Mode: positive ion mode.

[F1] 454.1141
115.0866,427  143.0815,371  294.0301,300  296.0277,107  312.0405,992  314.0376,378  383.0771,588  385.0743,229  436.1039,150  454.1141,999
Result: Likely formula C17H25Cl2N3O7 ([M+H]+, ion C17H26Cl2N3O7+). tR 2.2 min.
Structure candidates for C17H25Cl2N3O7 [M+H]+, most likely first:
  9% CC(N)C(=O)NC(C)C(=O)NC1C2C(=C(O)OC1(C)C(Cl)Cl)C(=O)CC(O)C2O (in silico)
  8% CC(N)C(=O)CC(NC1C2C(C(=O)CC(O)C2O)C(=O)OC1(C)C(Cl)Cl)C(N)=O
  83% not listed
Peak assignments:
  115.0866 = C5H11N2O+
  143.0815 = C6H11N2O2+
  294.0301 = C11H14Cl2NO4+ loss of C6H12N2O3
  296.0277 = C8H11ClN3O7+ loss of C9H15Cl
  312.0405 = C11H16Cl2NO5+ loss of C6H10N2O2
  383.0771 = C14H21Cl2N2O6+ loss of C3H5NO
  436.1039 = C17H24Cl2N3O6+ loss of H2O
  454.1141 = C17H26Cl2N3O7+ (precursor)

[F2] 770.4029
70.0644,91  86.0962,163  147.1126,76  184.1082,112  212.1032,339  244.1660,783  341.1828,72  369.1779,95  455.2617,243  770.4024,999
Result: Likely formula C33H55N9O12 ([M+H]+, ion C33H56N9O12+). tR 1.2 min.
Structure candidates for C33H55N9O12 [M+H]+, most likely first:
  6% CCC(C)C(NC(=O)C(CC(=O)O)NC(=O)C(N)CO)C(=O)N1CCCC1C(=O)NC(CC(N)=O)C(=O)N1CCCC1C(=O)NC(CCCCN)C(=O)O (in silico)
  4% CC(C)CC(NC(=O)C(CC(=O)O)NC(=O)C(N)CO)C(=O)N1CCCC1C(=O)NC(CC(N)=O)C(=O)N1CCCC1C(=O)NC(CCCCN)C(=O)O (in silico)
  90% not listed
Peak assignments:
  70.0644 = C4H8N+
  86.0962 = C5H12N+
  147.1126 = C6H15N2O2+
  184.1082 = C8H14N3O2+
  212.1032 = C9H14N3O3+
  244.1660 = C11H22N3O3+
  455.2617 = C20H35N6O6+
  770.4024 = C33H56N9O12+ (precursor)

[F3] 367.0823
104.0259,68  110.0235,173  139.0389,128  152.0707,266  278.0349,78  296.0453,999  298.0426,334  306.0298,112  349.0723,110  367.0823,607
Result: Likely formula C14H20Cl2N2O5 ([M+H]+, ion C14H21Cl2N2O5+). tR 3.2 min.
Structure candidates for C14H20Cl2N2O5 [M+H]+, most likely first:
  47% CC(N)C(=O)NC1C2CC(O)CC(O)=C2C(=O)OC1(C)C(Cl)Cl
  18% CC(N)C(=O)NC1C2C(=C(O)CCC2O)C(=O)OC1(C)C(Cl)Cl
  35% not listed
Peak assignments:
  104.0259 = C4H7ClN+
  110.0235 = C5H4NO2+
  139.0389 = C7H7O3+
  152.0707 = C8H10NO2+
  278.0349 = C11H14Cl2NO3+ loss of C3H7NO2
  296.0453 = C11H16Cl2NO4+ loss of C3H5NO
  306.0298 = C12H14Cl2NO4+ loss of C2H7NO
  349.0723 = C14H19Cl2N2O4+ loss of H2O
  367.0823 = C14H21Cl2N2O5+ (precursor)

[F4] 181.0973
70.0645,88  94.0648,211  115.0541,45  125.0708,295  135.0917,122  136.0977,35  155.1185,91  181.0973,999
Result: Composition C9H13N2O2+; not identified further. tR 2.8 min.
Peak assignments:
  70.0645 = C4H8N+ loss of C5H5NO2
  94.0648 = C6H8N+ loss of C3H5NO2
  125.0708 = C6H9N2O+ loss of C3H4O
  135.0917 = C8H11N2+ loss of CH2O2
  181.0973 = C9H13N2O2+ (precursor)

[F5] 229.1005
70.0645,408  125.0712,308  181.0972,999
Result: Likely formula C10H16N2O2S ([M+H]+, ion C10H17N2O2S+). tR 1.7 min.
Structure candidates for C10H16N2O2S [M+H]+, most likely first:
  35% cyclo(methionylpropyl), CSCCC1NC(=O)C2CCCN2C1=O
  65% not listed
Peak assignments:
  70.0645 = C4H8N+ loss of C6H9NO2S
  125.0712 = C6H9N2O+ loss of C4H8OS
  181.0972 = C9H13N2O2+ loss of CH4S

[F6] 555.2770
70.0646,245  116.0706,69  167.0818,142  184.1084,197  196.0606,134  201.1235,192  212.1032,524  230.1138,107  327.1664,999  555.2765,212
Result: Likely formula C24H38N6O9 ([M+H]+, ion C24H39N6O9+). Likely class: Polypeptides. tR 3.4 min.
Structure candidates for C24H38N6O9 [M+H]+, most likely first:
  7% CCC(C)C(NC(=O)C(N)CC(=O)O)C(=O)N1CCCC1C(=O)NC(CC(N)=O)C(=O)N1CCCC1C(=O)O (in silico)
  3% CC(C)CC(NC(=O)C(N)CC(=O)O)C(=O)N1CCCC1C(=O)NC(CC(N)=O)C(=O)N1CCCC1C(=O)O (in silico)
  90% not listed
Peak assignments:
  70.0646 = C4H8N+
  116.0706 = C5H10NO2+
  167.0818 = C8H11N2O2+
  184.1084 = C8H14N3O2+
  196.0606 = C9H10NO4+
  201.1235 = C9H17N2O3+
  212.1032 = C9H14N3O3+
  230.1138 = C9H16N3O4+
  327.1664 = C14H23N4O5+
  555.2765 = C24H39N6O9+ (precursor)

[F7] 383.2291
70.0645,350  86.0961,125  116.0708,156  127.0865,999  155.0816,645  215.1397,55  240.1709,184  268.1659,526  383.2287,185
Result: Likely formula C18H30N4O5 ([M+H]+, ion C18H31N4O5+). tR 3.5 min.
Structure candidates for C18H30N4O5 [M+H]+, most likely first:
  21% CCC(C)C(NC(=O)C1CCCN1C(=O)CN)C(=O)N1CCCC1C(=O)O
  8% CC(C)CC(NC(=O)C1CCCN1C(=O)CN)C(=O)N1CCCC1C(=O)O (in silico)
  71% not listed
Peak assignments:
  70.0645 = C4H8N+
  86.0961 = C5H12N+
  116.0708 = C5H10NO2+
  127.0865 = C6H11N2O+
  155.0816 = C7H11N2O2+
  215.1397 = C10H19N2O3+ loss of C8H12N2O2
  240.1709 = C12H22N3O2+ loss of C6H9NO3
  268.1659 = C13H22N3O3+ loss of C5H9NO2
  383.2287 = C18H31N4O5+ (precursor)

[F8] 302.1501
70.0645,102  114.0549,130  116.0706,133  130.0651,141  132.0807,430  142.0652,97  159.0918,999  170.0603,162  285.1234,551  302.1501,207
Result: C16H19N3O3, [M+H]+: trp-pro or an isomer (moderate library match). NC(Cc1c[nH]c2ccccc12)C(=O)N1CCCC1C(=O)O. tR 3.7 min.
Peak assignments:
  132.0807 = C9H10N+ loss of C7H10N2O3
  159.0918 = C10H11N2+ loss of C6H9NO3
  170.0603 = C11H8NO+ loss of C5H12N2O2
  285.1234 = C16H17N2O3+ loss of NH3
  302.1501 = C16H20N3O3+ (precursor)

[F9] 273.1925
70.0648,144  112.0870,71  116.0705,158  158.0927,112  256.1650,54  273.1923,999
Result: Likely formula C12H24N4O3 ([M+H]+, ion C12H25N4O3+). Likely class: Carboxylic acids and derivatives. tR 1.9 min.
Structure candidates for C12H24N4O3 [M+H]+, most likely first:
  11% CCCCCC(=O)OC(=O)C(N)CCCN=C(N)N
  4% CCCCCC(=O)NC(N)=NCCCC(N)C(=O)O (in silico)
  85% not listed
Peak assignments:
  70.0648 = C4H8N+
  112.0870 = C5H10N3+ loss of C7H15NO3
  116.0705 = C5H10NO2+ loss of C7H15N3O
  158.0927 = C6H12N3O2+ loss of C6H13NO
  256.1650 = C12H22N3O3+ loss of NH3
  273.1923 = C12H25N4O3+ (precursor)

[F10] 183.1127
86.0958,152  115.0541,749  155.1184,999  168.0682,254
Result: Composition C9H15N2O2+; not identified further. tR 3.5 min.
Structure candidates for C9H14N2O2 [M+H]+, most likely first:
  12% Cyclo(dehydroala-Leu), C=C1NC(=O)C(CC(C)C)NC1=O
  88% not listed
Peak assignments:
  86.0958 = C5H12N+ loss of C4H3NO2
  155.1184 = C8H15N2O+ loss of CO

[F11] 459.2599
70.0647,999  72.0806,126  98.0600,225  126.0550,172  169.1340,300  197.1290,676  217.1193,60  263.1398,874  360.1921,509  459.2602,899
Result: Likely formula C24H34N4O5 ([M+H]+, ion C24H35N4O5+). tR 3.5 min.
Structure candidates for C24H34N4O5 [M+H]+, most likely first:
  22% CC(C)C(N)C(=O)N1CCCC1C(=O)N1CCCC1C(=O)NC(Cc1ccccc1)C(=O)O (in silico)
  78% not listed
Peak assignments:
  70.0647 = C4H8N+
  72.0806 = C4H10N+
  98.0600 = C5H8NO+
  126.0550 = C6H8NO2+
  169.1340 = C9H17N2O+
  197.1290 = C10H17N2O2+
  263.1398 = C14H19N2O3+ loss of C10H16N2O2
  360.1921 = C19H26N3O4+ loss of C5H9NO
  459.2602 = C24H35N4O5+ (precursor)

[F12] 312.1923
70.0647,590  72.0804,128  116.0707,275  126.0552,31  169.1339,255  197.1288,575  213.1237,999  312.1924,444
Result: Level 2: Val-pro-pro | C15H25N3O4 | [M+H]+ | CC(C)C(N)C(=O)N1CCCC1C(=O)N1CCCC1C(=O)O Stereochemistry is not determined. tR 1.0 min.
Peak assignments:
  70.0647 = C4H8N+ pyrrolinium (proline/pyrrolidine immonium)
  72.0804 = C4H10N+ valine immonium
  116.0707 = C5H10NO2+ from *N1CCCC1C(=O)O
  169.1339 = C9H17N2O+ from *C1CCCN1C(=O)C(N)C(C)C
  197.1288 = C10H17N2O2+ from *C(=O)C1CCCN1C(=O)C(N)C(C)C
  213.1237 = C10H17N2O3+ from *N1CCCC1C(=O)N1CCCC1C(=O)O
  312.1924 = C15H26N3O4+ (precursor)

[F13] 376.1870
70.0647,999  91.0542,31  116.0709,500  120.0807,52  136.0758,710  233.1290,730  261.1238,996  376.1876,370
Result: Likely formula C19H25N3O5 ([M+H]+, ion C19H26N3O5+). tR 1.1 min.
Structure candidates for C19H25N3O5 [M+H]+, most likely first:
  46% Pro-Tyr-Pro, O=C(NC(Cc1ccc(O)cc1)C(=O)N1CCCC1C(=O)O)C1CCCN1
  6% Tyr-Pro-Pro, NC(Cc1ccc(O)cc1)C(=O)N1CCCC1C(=O)N1CCCC1C(=O)O
  48% not listed
Peak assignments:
  70.0647 = C4H8N+
  116.0709 = C5H10NO2+
  120.0807 = C8H10N+
  136.0758 = C8H10NO+
  233.1290 = C13H17N2O2+ loss of C6H9NO3
  261.1238 = C14H17N2O3+ loss of C5H9NO2
  376.1876 = C19H26N3O5+ (precursor)

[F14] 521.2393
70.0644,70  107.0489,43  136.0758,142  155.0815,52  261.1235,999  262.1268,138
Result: Composition C28H33N4O6+; not identified further. tR 1.9 min.
Peak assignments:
  70.0644 = C4H8N+
  107.0489 = C7H7O+
  136.0758 = C8H10NO+
  155.0815 = C7H11N2O2+
  261.1235 = C14H17N2O3+

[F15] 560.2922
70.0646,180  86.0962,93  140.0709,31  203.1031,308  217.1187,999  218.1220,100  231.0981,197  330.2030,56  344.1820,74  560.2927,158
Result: Likely formula C24H41N5O10 ([M+H]+, ion C24H42N5O10+). Likely class: Polypeptides. tR 3.3 min.
Structure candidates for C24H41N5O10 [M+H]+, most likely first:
  12% CCC(C)C(NC(=O)C(CCC(=O)O)NC(=O)C(N)C(C)O)C(=O)N1CCCC1C(=O)NC(C(=O)O)C(C)O (in silico)
  7% CC(C)CC(NC(=O)C(CCC(=O)O)NC(=O)C(N)C(C)O)C(=O)N1CCCC1C(=O)NC(C(=O)O)C(C)O (in silico)
  81% not listed
Peak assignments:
  70.0646 = C4H8N+
  86.0962 = C5H12N+
  203.1031 = C8H15N2O4+
  217.1187 = C9H17N2O4+
  231.0981 = C9H15N2O5+
  330.2030 = C15H28N3O5+
  344.1820 = C15H26N3O6+
  560.2927 = C24H42N5O10+ (precursor)

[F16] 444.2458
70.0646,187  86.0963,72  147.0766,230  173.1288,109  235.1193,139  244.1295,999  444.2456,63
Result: Likely formula C19H33N5O7 ([M+H]+, ion C19H34N5O7+). tR 1.2 min.
Peak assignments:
  70.0646 = C4H8N+
  86.0963 = C5H12N+
  147.0766 = C5H11N2O3+
  173.1288 = C8H17N2O2+
  235.1193 = C11H15N4O2+
  244.1295 = C10H18N3O4+
  444.2456 = C19H34N5O7+ (precursor)

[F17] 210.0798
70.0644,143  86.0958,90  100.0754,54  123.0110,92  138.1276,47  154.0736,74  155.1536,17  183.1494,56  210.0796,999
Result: [M+H]+ of C7H15NO4S: 3[N-Morpholino]propane sulfonic acid, O=S(=O)(O)CCCN1CCOCC1. tR 1.3 min.
Structure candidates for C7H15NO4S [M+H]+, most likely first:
  92% 3[N-Morpholino]propane sulfonic acid, O=S(=O)(O)CCCN1CCOCC1
  8% not listed
Peak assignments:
  70.0644 = C4H8N+ loss of C3H8O4S
  86.0958 = C5H12N+ loss of C2H4O4S
  100.0754 = C5H10NO+ methylene-morpholinium
  123.0110 = C3H7O3S+ loss of C4H9NO
  210.0796 = C7H16NO4S+ (precursor)

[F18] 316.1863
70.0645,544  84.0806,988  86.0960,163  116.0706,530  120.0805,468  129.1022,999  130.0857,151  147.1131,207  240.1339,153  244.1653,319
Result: Likely formula C14H25N3O5 ([M+H]+, ion C14H26N3O5+). tR 1.3 min.
Structure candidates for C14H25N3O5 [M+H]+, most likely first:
  7% Ser-Ile-Pro, CCC(C)C(NC(=O)C(N)CO)C(=O)N1CCCC1C(=O)O
  6% Ser-Leu-Pro, CC(C)CC(NC(=O)C(N)CO)C(=O)N1CCCC1C(=O)O
  87% not listed
Peak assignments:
  70.0645 = C4H8N+
  84.0806 = C5H10N+
  86.0960 = C5H12N+
  116.0706 = C5H10NO2+
  120.0805 = C8H10N+ loss of C6H16N2O5
  129.1022 = C6H13N2O+ loss of C8H13NO4
  130.0857 = C6H12NO2+ loss of C8H14N2O3
  147.1131 = C6H15N2O2+ loss of C8H11NO3
  240.1339 = C11H18N3O3+ loss of C3H8O2
  244.1653 = C11H22N3O3+ loss of C3H4O2

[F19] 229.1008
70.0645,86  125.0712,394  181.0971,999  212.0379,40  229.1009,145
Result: Likely formula C10H16N2O2S ([M+H]+, ion C10H17N2O2S+). tR 2.2 min.
Structure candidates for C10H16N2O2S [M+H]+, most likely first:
  57% cyclo(methionylpropyl), CSCCC1NC(=O)C2CCCN2C1=O
  43% not listed
Peak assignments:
  70.0645 = C4H8N+ loss of C6H9NO2S
  125.0712 = C6H9N2O+ loss of C4H8OS
  181.0971 = C9H13N2O2+ loss of CH4S
  229.1009 = C10H17N2O2S+ (precursor)

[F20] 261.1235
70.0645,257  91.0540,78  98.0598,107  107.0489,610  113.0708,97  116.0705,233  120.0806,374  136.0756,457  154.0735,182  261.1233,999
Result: Formula C14H16N2O3, ion [M+H]+. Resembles cyclo(tyrosyl-prolyl) (c1cc(CC2N=C(O)C3CCCN3C2=O)ccc1O) but not peak for peak; possibly an isomer. tR 1.8 min.
Peak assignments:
  70.0645 = C4H8N+ loss of C10H9NO3
  91.0540 = C7H7+ loss of C7H10N2O3
  98.0598 = C5H8NO+ loss of C9H9NO2
  107.0489 = C7H7O+ loss of C7H10N2O2
  113.0708 = C5H9N2O+ loss of C9H8O2
  136.0756 = C8H10NO+ loss of C6H7NO2
  154.0735 = C7H10N2O2+•
  261.1233 = C14H17N2O3+ (precursor)

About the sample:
Species: Burkholderia thailandensis
Mass spectrometer: impact II
Preparation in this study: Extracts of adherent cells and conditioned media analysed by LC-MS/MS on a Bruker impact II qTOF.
Run details: material: bacterial culture extract; strain: E264
Title: Burkholderia thailandensis-exposed Murine Airway Epithelial and Murine Macrophage Cells and Monocultures
